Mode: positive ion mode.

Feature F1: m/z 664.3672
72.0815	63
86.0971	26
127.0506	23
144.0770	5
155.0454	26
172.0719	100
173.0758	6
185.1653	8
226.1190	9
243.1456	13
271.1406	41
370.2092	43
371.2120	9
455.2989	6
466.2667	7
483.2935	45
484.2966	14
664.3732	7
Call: Likely formula C31H49N7O9 ([M+H]+, ion C31H50N7O9+). Likely class: Carboxylic acids and derivatives. (p = 0.98). RT 9.3 min.
Annotated peaks: 72.0815 = C4H10N+; 86.0971 = C5H12N+; 127.0506 = C5H7N2O2+; 144.0770 = C5H10N3O2+; 155.0454 = C6H7N2O3+; 172.0719 = C6H10N3O3+; 185.1653 = C10H21N2O+; 226.1190 = C10H16N3O3+; 243.1456 = C10H19N4O3+; 466.2667 = C22H36N5O6+; 483.2935 = C22H39N6O6+; 664.3732 = precursor

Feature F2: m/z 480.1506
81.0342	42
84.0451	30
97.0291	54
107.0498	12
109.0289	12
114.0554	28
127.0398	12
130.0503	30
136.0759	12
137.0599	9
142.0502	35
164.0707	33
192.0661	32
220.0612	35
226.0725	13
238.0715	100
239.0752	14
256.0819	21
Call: Ion formula C22H26NO11+; adduct and structure open. (p = 0.97). RT 9.2 min.
Annotated peaks: 81.0342 = C5H5O+; 84.0451 = C4H6NO+; 97.0291 = C5H5O2+; 107.0498 = C7H7O+; 109.0289 = C6H5O2+; 114.0554 = C5H8NO2+; 127.0398 = C6H7O3+; 130.0503 = C5H8NO3+; 136.0759 = C8H10NO+; 137.0599 = C8H9O2+; 142.0502 = C6H8NO3+; 164.0707 = C9H10NO2+; 192.0661 = C10H10NO3+; 220.0612 = C11H10NO4+; 226.0725 = C10H12NO5+; 238.0715 = C11H12NO5+; 256.0819 = C11H14NO6+

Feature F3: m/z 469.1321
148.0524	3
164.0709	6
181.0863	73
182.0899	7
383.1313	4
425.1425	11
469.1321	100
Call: Likely formula C19H26O12 ([M+Na]+, ion C19H26NaO12+). (p = 0.97). RT 9.2 min.
Annotated peaks: 181.0863 = C10H13O3+; 425.1425 = C18H26NaO10+ (loss of CO2); 469.1321 = precursor
Ranked candidates for C19H26O12 [M+Na]+: 0.19 COc1cc(COC2OC(COC(=O)CC(=O)O)C(O)C(O)C2O)cc(OC)c1OC (in silico); 0.81 other

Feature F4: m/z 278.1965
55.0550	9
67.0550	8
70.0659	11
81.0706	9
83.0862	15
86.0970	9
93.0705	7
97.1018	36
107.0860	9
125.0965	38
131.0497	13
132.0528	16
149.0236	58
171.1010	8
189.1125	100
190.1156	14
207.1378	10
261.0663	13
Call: Likely formula C13H24O5 ([M+NH4]+, ion C13H28NO5+). (p = 0.95). RT 9.3 min.
Annotated peaks: 55.0550 = C4H7+; 67.0550 = C5H7+; 81.0706 = C6H9+; 83.0862 = C6H11+; 93.0705 = C7H9+; 97.1018 = C7H13+; 107.0860 = C8H11+; 125.0965 = C8H13O+; 131.0497 = C9H7O+; 189.1125 = C9H17O4+ (loss of C4H11NO)
Ranked candidates for C13H24O5 [M+NH4]+: 0.17 9-(4-hydroxybutoxy)-9-oxononanoic acid, O=C(O)CCCCCCCC(=O)OCCCCO; 0.12 9-(2-hydroxybutoxy)-9-oxononanoic acid, CCC(O)COC(=O)CCCCCCCC(=O)O; 0.71 other

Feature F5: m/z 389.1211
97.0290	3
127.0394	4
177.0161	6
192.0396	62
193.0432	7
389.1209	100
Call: Likely formula C18H22O8 ([M+Na]+, ion C18H22NaO8+). (p = 0.96). RT 9.1 min.
Annotated peaks: 97.0290 = C5H5O2+; 127.0394 = C6H7O3+; 177.0161 = C7H6NaO4+; 192.0396 = C8H9NaO4+•; 389.1209 = precursor
Ranked candidates for C18H22O8 [M+Na]+: 0.12 COc1cc(C(O)C(CO)Oc2c(OC)cc(O)cc2OC)ccc1O; 0.03 COc1cc(C(O)COc2c(OC)cc(O)cc2OC)cc(OC)c1O (in silico); 0.85 other

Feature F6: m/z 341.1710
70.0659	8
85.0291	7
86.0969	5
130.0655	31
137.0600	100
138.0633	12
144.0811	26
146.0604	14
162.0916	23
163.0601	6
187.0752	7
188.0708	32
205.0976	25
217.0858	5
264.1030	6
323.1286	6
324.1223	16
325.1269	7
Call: Likely formula C16H21NO6 ([M+NH4]+, ion C16H25N2O6+). (p = 0.95). RT 9.0 min.
Annotated peaks: 70.0659 = C4H8N+; 85.0291 = C4H5O2+; 86.0969 = C5H12N+; 130.0655 = C9H8N+; 137.0600 = C8H9O2+; 144.0811 = C10H10N+; 146.0604 = C9H8NO+; 162.0916 = C10H12NO+; 163.0601 = C6H11O5+; 187.0752 = C12H11O2+; 205.0976 = C11H13N2O2+
Ranked candidates for C16H21NO6 [M+NH4]+: 0.10 OCC1OC(OCCc2c[nH]c3ccccc23)C(O)C(O)C1O; 0.03 OCCc1cn(C2OC(CO)C(O)C(O)C2O)c2ccccc12 (in silico); 0.87 other

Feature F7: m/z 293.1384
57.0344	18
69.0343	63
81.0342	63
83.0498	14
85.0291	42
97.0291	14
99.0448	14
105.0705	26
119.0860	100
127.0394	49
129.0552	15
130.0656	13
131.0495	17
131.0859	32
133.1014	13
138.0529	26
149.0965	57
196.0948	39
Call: Not annotated. RT 9.1 min.

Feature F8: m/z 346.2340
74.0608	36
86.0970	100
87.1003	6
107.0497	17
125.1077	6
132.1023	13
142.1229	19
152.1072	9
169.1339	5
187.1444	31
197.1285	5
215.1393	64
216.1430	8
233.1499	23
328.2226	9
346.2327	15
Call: Likely formula C16H31N3O5 ([M+H]+, ion C16H32N3O5+). (p = 0.98). RT 9.1 min.
Annotated peaks: 74.0608 = C3H8NO+; 86.0970 = C5H12N+; 107.0497 = C7H7O+; 125.1077 = C7H13N2+; 132.1023 = C6H14NO2+; 142.1229 = C8H16NO+; 152.1072 = C9H14NO+; 169.1339 = C9H17N2O+; 187.1444 = C9H19N2O2+; 197.1285 = C10H17N2O2+; 215.1393 = C10H19N2O3+; 233.1499 = C10H21N2O4+; 346.2327 = precursor

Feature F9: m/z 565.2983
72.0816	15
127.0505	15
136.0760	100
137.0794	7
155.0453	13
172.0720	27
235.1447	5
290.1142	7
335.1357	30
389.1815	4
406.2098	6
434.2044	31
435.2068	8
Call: Likely formula C26H40N6O8 ([M+H]+, ion C26H41N6O8+). (p = 1.00). RT 9.2 min.
Annotated peaks: 72.0816 = C4H10N+; 127.0505 = C5H7N2O2+; 136.0760 = C8H10NO+; 155.0453 = C6H7N2O3+; 172.0720 = C6H10N3O3+; 235.1447 = C13H19N2O2+; 290.1142 = C14H16N3O4+; 335.1357 = C15H19N4O5+; 406.2098 = C19H28N5O5+; 434.2044 = C20H28N5O6+

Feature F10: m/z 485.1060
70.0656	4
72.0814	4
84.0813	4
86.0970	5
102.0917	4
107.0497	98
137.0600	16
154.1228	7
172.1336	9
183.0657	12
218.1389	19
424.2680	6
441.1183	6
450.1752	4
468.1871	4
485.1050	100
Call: Ion formula C22H22NaO11+; adduct and structure open. This ion alone may not settle the call. (p = 0.94). RT 9.2 min.
Annotated peaks: 107.0497 = C7H7O+; 137.0600 = C8H9O2+; 183.0657 = C9H11O4+; 441.1183 = C21H22NaO9+ (loss of CO2); 485.1050 = precursor

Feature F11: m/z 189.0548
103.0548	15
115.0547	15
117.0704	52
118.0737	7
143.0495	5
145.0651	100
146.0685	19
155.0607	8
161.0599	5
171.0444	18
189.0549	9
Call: Ion formula C11H9O3+; adduct and structure open. (p = 1.00). RT 9.2 min.
Annotated peaks: 103.0548 = C8H7+ (loss of C3H2O3); 115.0547 = C9H7+ (loss of C2H2O3); 117.0704 = C9H9+ (loss of C2O3); 143.0495 = C10H7O+ (loss of CH2O2); 145.0651 = C10H9O+ (loss of CO2); 161.0599 = C10H9O2+ (loss of CO); 171.0444 = C11H7O2+ (loss of H2O); 189.0549 = precursor

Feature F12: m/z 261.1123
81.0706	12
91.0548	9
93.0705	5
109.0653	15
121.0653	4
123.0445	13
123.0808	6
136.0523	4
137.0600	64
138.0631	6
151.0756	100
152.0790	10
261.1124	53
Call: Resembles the [M+H]+ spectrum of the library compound (COc1cc(O)cc(CCc2ccc(O)c(OC)c2)c1, m/z 275.1278); the precursor differs by -CH2. So [M+H]+ of C15H16O4. Probably one CH2 fewer (demethylated form or lower homolog); the site is not known. The link is tentative. RT 9.2 min.
Annotated peaks: 81.0706 = C6H9+; 91.0548 = C7H7+; 93.0705 = C7H9+; 109.0653 = C7H9O+; 121.0653 = C8H9O+; 123.0445 = C7H7O2+; 123.0808 = C8H11O+; 137.0600 = C8H9O2+; 151.0756 = C9H11O2+; 261.1124 = precursor

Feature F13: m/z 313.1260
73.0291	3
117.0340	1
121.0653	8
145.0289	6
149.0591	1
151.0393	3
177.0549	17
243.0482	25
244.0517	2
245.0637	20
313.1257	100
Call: Likely formula C13H22O7 ([M+Na]+, ion C13H22NaO7+). This ion alone may not settle the call. (p = 0.91). RT 9.1 min.
Annotated peaks: 73.0291 = C3H5O2+; 117.0340 = C8H5O+; 121.0653 = C8H9O+; 145.0289 = C9H5O2+; 151.0393 = C8H7O3+; 177.0549 = C10H9O3+; 243.0482 = C8H12NaO7+ (loss of C5H10); 245.0637 = C8H14NaO7+ (loss of C5H8); 313.1257 = precursor

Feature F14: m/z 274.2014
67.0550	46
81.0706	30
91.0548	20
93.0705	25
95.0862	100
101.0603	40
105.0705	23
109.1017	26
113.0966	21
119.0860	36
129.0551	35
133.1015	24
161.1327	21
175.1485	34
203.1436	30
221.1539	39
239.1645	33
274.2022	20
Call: Likely formula C14H24O4 ([M+NH4]+, ion C14H28NO4+). (p = 0.84). RT 9.1 min.
Annotated peaks: 67.0550 = C5H7+; 81.0706 = C6H9+; 91.0548 = C7H7+; 93.0705 = C7H9+; 95.0862 = C7H11+; 101.0603 = C5H9O2+; 105.0705 = C8H9+; 109.1017 = C8H13+; 113.0966 = C7H13O+; 119.0860 = C9H11+; 129.0551 = C6H9O3+; 133.1015 = C10H13+; 161.1327 = C12H17+; 175.1485 = C13H19+ (loss of CH9NO4); 203.1436 = C14H19O+ (loss of H9NO3); 221.1539 = C14H21O2+ (loss of 2 H2O + NH3); 239.1645 = C14H23O3+ (loss of H2O + NH3); 274.2022 = precursor

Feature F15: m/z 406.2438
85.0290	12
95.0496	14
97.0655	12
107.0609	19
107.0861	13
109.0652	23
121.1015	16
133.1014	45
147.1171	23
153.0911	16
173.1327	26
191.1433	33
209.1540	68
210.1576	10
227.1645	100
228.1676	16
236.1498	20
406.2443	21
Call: Likely formula C19H32O8 ([M+NH4]+, ion C19H36NO8+). (p = 0.98). RT 9.0 min.
Annotated peaks: 85.0290 = C4H5O2+; 95.0496 = C6H7O+; 97.0655 = C6H9O+; 107.0861 = C8H11+; 109.0652 = C7H9O+; 121.1015 = C9H13+; 133.1014 = C10H13+; 147.1171 = C11H15+; 153.0911 = C9H13O2+; 173.1327 = C13H17+; 191.1433 = C13H19O+; 209.1540 = C13H21O2+; 227.1645 = C13H23O3+; 236.1498 = C10H22NO5+; 406.2443 = precursor

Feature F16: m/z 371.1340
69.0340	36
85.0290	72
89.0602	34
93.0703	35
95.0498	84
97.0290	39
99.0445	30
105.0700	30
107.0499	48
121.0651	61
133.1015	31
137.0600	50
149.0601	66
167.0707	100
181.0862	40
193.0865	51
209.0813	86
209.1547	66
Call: Level 4: C17H22O9 | [M+H]+. RT 9.2 min.
Annotated peaks: 69.0340 = C4H5O+; 85.0290 = C4H5O2+; 89.0602 = C4H9O2+; 93.0703 = C7H9+; 95.0498 = C6H7O+; 97.0290 = C5H5O2+; 99.0445 = C5H7O2+; 105.0700 = C8H9+; 107.0499 = C7H7O+; 121.0651 = C8H9O+; 133.1015 = C10H13+; 137.0600 = C8H9O2+; 149.0601 = C9H9O2+; 167.0707 = C9H11O3+; 181.0862 = C10H13O3+; 193.0865 = C11H13O3+; 209.0813 = C11H13O4+; 209.1547 = C13H21O2+

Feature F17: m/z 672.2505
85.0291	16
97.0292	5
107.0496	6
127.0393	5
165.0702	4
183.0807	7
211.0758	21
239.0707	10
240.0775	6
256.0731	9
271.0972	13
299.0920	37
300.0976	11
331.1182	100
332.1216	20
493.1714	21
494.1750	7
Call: Likely formula C30H38O16 ([M+NH4]+, ion C30H42NO16+). (p = 0.98). RT 9.3 min.
Annotated peaks: 85.0291 = C4H5O2+; 97.0292 = C5H5O2+; 107.0496 = C7H7O+; 127.0393 = C6H7O3+; 165.0702 = C13H9+; 183.0807 = C13H11O+; 211.0758 = C14H11O2+; 239.0707 = C15H11O3+; 271.0972 = C16H15O4+; 299.0920 = C17H15O5+; 331.1182 = C18H19O6+; 493.1714 = C24H29O11+

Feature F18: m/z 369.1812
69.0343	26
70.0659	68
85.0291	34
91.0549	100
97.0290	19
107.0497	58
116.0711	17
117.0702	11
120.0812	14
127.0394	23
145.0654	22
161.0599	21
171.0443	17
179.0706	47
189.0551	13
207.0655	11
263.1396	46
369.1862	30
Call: Likely formula C21H24N2O4 ([M+H]+, ion C21H25N2O4+). (p = 0.96). RT 9.3 min.
Annotated peaks: 69.0343 = C4H5O+; 70.0659 = C4H8N+; 85.0291 = C4H5O2+; 91.0549 = C7H7+; 97.0290 = C5H5O2+; 107.0497 = C7H7O+; 116.0711 = C5H10NO2+; 117.0702 = C9H9+; 120.0812 = C8H10N+; 127.0394 = C6H7O3+; 145.0654 = C10H9O+; 161.0599 = C10H9O2+; 171.0443 = C11H7O2+; 179.0706 = C10H11O3+; 189.0551 = C11H9O3+; 207.0655 = C11H11O4+; 263.1396 = C14H19N2O3+; 369.1862 = precursor

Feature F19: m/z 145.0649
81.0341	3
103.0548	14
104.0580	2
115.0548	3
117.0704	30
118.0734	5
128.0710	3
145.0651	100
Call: Ion formula C10H9O+; adduct and structure open. (p = 0.99) Co-elutes with F18, which gives this ion as a fragment: possibly formed in the source. RT 9.2 min.
Annotated peaks: 81.0341 = C5H5O+ (loss of C5H4); 103.0548 = C8H7+ (loss of C2H2O); 115.0548 = C9H7+ (loss of CH2O); 117.0704 = C9H9+ (loss of CO); 145.0651 = precursor

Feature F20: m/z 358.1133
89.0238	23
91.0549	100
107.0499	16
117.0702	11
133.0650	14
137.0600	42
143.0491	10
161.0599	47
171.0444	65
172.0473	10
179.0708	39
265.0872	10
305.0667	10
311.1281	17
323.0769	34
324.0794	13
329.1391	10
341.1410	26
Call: Ion formula C15H20NO9+; adduct and structure open. (p = 0.95). RT 9.1 min.
Annotated peaks: 89.0238 = C3H5O3+; 91.0549 = C7H7+; 107.0499 = C7H7O+; 117.0702 = C9H9+; 133.0650 = C9H9O+; 137.0600 = C8H9O2+; 143.0491 = C10H7O+; 161.0599 = C10H9O2+; 171.0444 = C11H7O2+; 179.0708 = C10H11O3+; 305.0667 = C15H13O7+ (loss of 2 H2O + NH3); 323.0769 = C15H15O8+ (loss of H2O + NH3)

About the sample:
Organism or sample type: Cyrtopodium glutiniferum
Acquired on: Q Exactive Plus
Preparation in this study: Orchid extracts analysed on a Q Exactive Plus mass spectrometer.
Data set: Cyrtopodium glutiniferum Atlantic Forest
